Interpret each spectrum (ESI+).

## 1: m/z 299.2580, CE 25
over 25%	95.086 [C7H11+] 299.258 [C18H35O3+ precursor]
up to 25%	81.071 [C6H9+] 83.086 [C6H11+] 85.102 [C6H13+] 109.102 [C8H13+] 133.014 176.060
ID: Ion formula C18H35O3+; adduct and structure open. Estimated probability 1.00. It comes off at 140 s.

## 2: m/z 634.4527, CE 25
over 25%	89.060 [C4H9O2+] 133.086 [C6H13O3+] 177.112 [C8H17O4+] 291.233 [C19H31O2+]
up to 25%	85.102 [C6H13+] 87.045 [C4H7O2+] 88.113 113.913 121.065 [C8H9O+] 165.091 [C10H13O2+] 247.205 253.115 491.037 544.768
ID: Ion formula C33H64NO10+; adduct and structure open. Likely class: Phenol ethers. Estimated probability 1.00. It comes off at 91 s.

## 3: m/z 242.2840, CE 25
over 25%	242.284 [C16H36N+ precursor]
up to 25%	85.102 [C6H13+] 109.956 116.069
ID: Ion formula C16H36N+; adduct and structure open. Likely class: Organonitrogen compounds. Estimated probability 1.00. It comes off at 113 s.

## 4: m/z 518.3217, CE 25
over 25%	104.107 [C5H14NO+] 459.249 [C21H41NaO7P+ (loss of C3H9N)]
up to 25%	86.097 [C5H12N+] 144.863 146.982 [C2H5NaO4P+] 313.275 [C19H37O3+] 459.190 463.163 500.312 518.322 [C24H50NNaO7P+ precursor]
ID: Lipid LPC 16:0 (C24H50NO7P, [M+Na]+), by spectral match. The spectrum gives chain length, not branching or attachment site. It comes off at 109 s.

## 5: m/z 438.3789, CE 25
over 25%	89.060 133.086 239.149 [C10H23O6+] 421.351
up to 25%	85.102 [C6H13+] 177.113 294.159
ID: Ion C23H52NO6+, likely [M+NH4]+ of C23H48O6; structure open. Estimated probability 0.97. It comes off at 113 s.
Candidates for C23H48O6 [M+NH4]+, with the chance of each: 2-[2-[2-[2-(2-tridecoxyethoxy)ethoxy]ethoxy]ethoxy]ethanol, CCCCCCCCCCCCCOCCOCCOCCOCCOCCO (0.30) | not listed (0.70)

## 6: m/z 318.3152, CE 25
over 25%	318.318 [C22H40N+ precursor]
up to 25%	91.055 [C7H7+] 122.059 226.253 [C15H32N+ (loss of C7H8)] 256.263 270.280 281.072 292.027
ID: Ion formula C22H40N+; adduct and structure open. Estimated probability 0.97. It comes off at 99 s.
Candidates, with the chance of each: Benzalkonium, CCCCCCCCCCCCC[N+](C)(C)Cc1ccccc1 as [M]+ (0.30) | CCCCCCCCCCCCCNC(C)Cc1ccccc1 as [M+H]+ (0.08) | N-benzylpentadecan-1-amine, CCCCCCCCCCCCCCCNCc1ccccc1 as [M+H]+ (in silico) (0.08) | not listed (0.54)

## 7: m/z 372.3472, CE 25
over 25%	372.347 [C22H46NO3+ precursor]
up to 25%	122.082 [C4H12NO3+] 324.327 [C21H42NO+ (loss of CH4O2)] 354.335
ID: Ion formula C22H46NO3+; adduct and structure open. Estimated probability 0.93. It comes off at 123 s.

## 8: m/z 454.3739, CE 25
over 25%	85.102 [C6H13+] 89.060 [C4H9O2+] 102.128 133.086 [C6H13O3+] 283.175
up to 25%	103.132 177.112 [C8H17O4+] 437.345
ID: Ion formula C23H52NO7+; adduct and structure open. Likely class: Organooxygen compounds. Estimated probability 0.99. It comes off at 94 s.

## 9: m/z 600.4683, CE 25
over 25%	89.060 [C4H9O2+] 133.086 [C6H13O3+]
up to 25%	85.102 [C6H13+] 87.045 92.977 117.091 [C6H13O2+] 126.927 177.112 [C8H17O4+] 377.317 419.361 583.436
ID: Level 3: C30H62O10 | [M+NH4]+ | Polidocanol or isomer | CCCCCCCCCCCCOCCOCCOCCOCCOCCOCCOCCOCCOCCO Branching and double-bond position are not determined by this spectrum. (Organic oxygen compounds > Organooxygen compounds). It comes off at 102 s.

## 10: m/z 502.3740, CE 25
over 25%	88.113 89.060 133.086 165.091 [C10H13O2+] 291.231 359.207 [C18H31O7+]
up to 25%	85.102 [C6H13+] 119.086 [C9H11+] 121.065 [C8H9O+] 177.112 247.205 391.228 500.577
ID: Ion formula C27H52NO7+; adduct and structure open. Estimated probability 0.97. It comes off at 94 s.

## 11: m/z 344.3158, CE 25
over 25%	87.045 [C4H7O2+] 284.295 [C18H38NO+ (loss of C2H4O2)] 344.317 [C20H42NO3+ precursor]
up to 25%	275.977 284.069
ID: Ion formula C20H42NO3+; adduct and structure open. Estimated probability 0.99. It comes off at 85 s.

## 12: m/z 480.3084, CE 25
over 25%	104.107 [C5H14NO+] 339.290 [C21H39O3+]
up to 25%	86.098 [C5H12N+] 95.086 [C7H11+] 181.027 [C5H10O5P+] 184.074 [C5H15NO4P+] 296.331 313.359 371.788 433.512 462.455
ID: Ion formula C23H47NO7P+; adduct and structure open. Likely class: Glycerophospholipids. Estimated probability 1.00. It comes off at 116 s.

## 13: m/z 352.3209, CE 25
over 25%	81.071 [C6H9+] 95.086 [C7H11+] 102.128 335.294
up to 25%	83.086 [C6H11+] 97.102 [C7H13+] 109.102 [C8H13+] 111.118 [C8H15+] 117.143 121.102 [C9H13+] 123.117 [C9H15+] 141.128 [C9H17O+] 147.117 [C11H15+] 181.038 187.148 241.831 286.343 313.796 317.282 352.320 [C22H42NO2+ precursor]
ID: Ion formula C22H42NO2+; adduct and structure open. Estimated probability 0.99. It comes off at 122 s.

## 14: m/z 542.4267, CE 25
over 25%	89.060 [C4H9O2+] 133.086 [C6H13O3+]
up to 25%	85.102 [C6H13+] 177.113 [C8H17O4+] 320.235 371.229 [C16H35O9+] 483.237 525.403 [C27H57O9+ (loss of NH3)]
ID: Ion C27H60NO9+, likely [M+NH4]+ of C27H56O9; structure open. Likely class: Organooxygen compounds. Estimated probability 0.97. It comes off at 90 s.
Candidates for C27H56O9 [M+NH4]+, with the chance of each: CCCCCCCCCCCOCCOCCOCCOCCOCCOCCOCCOCCO (0.18) | CCCCCCCCCC(C)OCCOCCOCCOCCOCCOCCOCCOCCO (in silico) (0.10) | CCCCCCCCC(CC)OCCOCCOCCOCCOCCOCCOCCOCCO (in silico) (0.04) | not listed (0.68)

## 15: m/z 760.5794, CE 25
over 25%	89.060 [C4H9O2+] 133.086 [C6H13O3+]
up to 25%	85.102 [C6H13+] 87.045 [C4H7O2+] 113.132 [C8H17+] 117.091 [C6H13O2+] 133.054 175.167 177.112 [C8H17O4+] 184.074 197.227 [C14H29+] 221.140 [C10H21O5+] 367.285 474.747 482.381 531.965 554.682 682.811
ID: Ion C38H82NO13+, likely [M+NH4]+ of C38H78O13; structure open. Likely class: Organooxygen compounds. Estimated probability 0.93. It comes off at 136 s.
Candidates for C38H78O13 [M+NH4]+, with the chance of each: CCCCCCCCCCCCCCOCCOCCOCCOCCOCCOCCOCCOCCOCCOCCOCCOCCO (0.30) | not listed (0.70)

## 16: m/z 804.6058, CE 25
over 25%	89.060 [C4H9O2+] 133.086 [C6H13O3+]
up to 25%	85.102 [C6H13+] 87.044 [C4H7O2+] 117.091 [C6H13O2+] 131.071 [C6H11O3+] 142.186 174.826 177.112 [C8H17O4+] 254.322 542.639 774.113
ID: Ion C40H86NO14+, likely [M+NH4]+ of C40H82O14; structure open. Likely class: Organooxygen compounds. Estimated probability 0.91. It comes off at 134 s.
Candidates for C40H82O14 [M+NH4]+, with the chance of each: CCCCCCCCCCCCCCOCCOCCOCCOCCOCCOCCOCCOCCOCCOCCOCCOCCOCCO (0.49) | not listed (0.51)

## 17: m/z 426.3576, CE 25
over 25%	85.029 [C4H5O2+] 426.358 [C25H48NO4+ precursor]
up to 25%	144.103 155.011 265.253 [C18H33O+] 367.286 [C22H39O4+ (loss of C3H9N)]
ID: Lipid: CAR 18:1 (C25H47NO4, [M+H]+). It comes off at 112 s.

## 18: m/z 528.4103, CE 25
over 25%	89.060 [C4H9O2+] 133.086 [C6H13O3+]
up to 25%	85.102 [C6H13+] 86.014 135.839 148.185 177.113 [C8H17O4+] 201.134 407.955
ID: Ion C26H58NO9+, likely [M+NH4]+ of C26H54O9; structure open. Estimated probability 0.92. It comes off at 83 s.
Candidates for C26H54O9 [M+NH4]+, with the chance of each: CCCCCCCCCCOCCOCCOCCOCCOCCOCCOCCOCCO (0.47) | CC(C)CCCCCCCOCCOCCOCCOCCOCCOCCOCCOCCO (0.08) | CCCCCC(CCC)COCCOCCOCCOCCOCCOCCOCCOCCO (0.04) | not listed (0.41)

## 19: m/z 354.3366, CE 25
over 25%	354.337 [C22H44NO2+ precursor]
up to 25%	88.076 [C4H10NO+] 106.087 [C4H12NO2+] 336.327 [C22H42NO+ (loss of H2O)]
ID: Ion formula C22H44NO2+; adduct and structure open. Estimated probability 0.99. It comes off at 87 s.

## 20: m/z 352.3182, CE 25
over 25%	352.319 [C20H43NNaO2+ precursor]
up to 25%	88.067 102.128 [C6H16N+] 162.999 344.147
ID: Ion formula C20H43NNaO2+; adduct and structure open. This ion alone may not settle the call. Estimated probability 0.98. It comes off at 98 s.

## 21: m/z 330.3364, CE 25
over 25%	330.337 [C20H44NO2+ precursor]
up to 25%	88.076 106.087 312.326 [C20H42NO+ (loss of H2O)]
ID: Ion formula C20H44NO2+; adduct and structure open. Estimated probability 1.00. It comes off at 104 s.

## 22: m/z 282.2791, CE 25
over 25%	282.279 [C18H36NO+ precursor]
up to 25%	86.061 [C4H8NO+] 100.076 [C5H10NO+] 214.007 247.242
ID: Ion formula C18H36NO+; adduct and structure open. May be an in-source fragment. Estimated probability 0.99. It comes off at 90 s.

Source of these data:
Organism: Homo sapiens
MS platform: Thermo Q Exactive Orbitrap
This injection: a blank or control run
Genotype: control shRNA (shNC)
Medium: DMEM with 10% fetal bovine serum
Method: positive ion mode
Strain: RCC4
Material: renal cancer cells
Extract: methanol-chloroform lipid extraction
Data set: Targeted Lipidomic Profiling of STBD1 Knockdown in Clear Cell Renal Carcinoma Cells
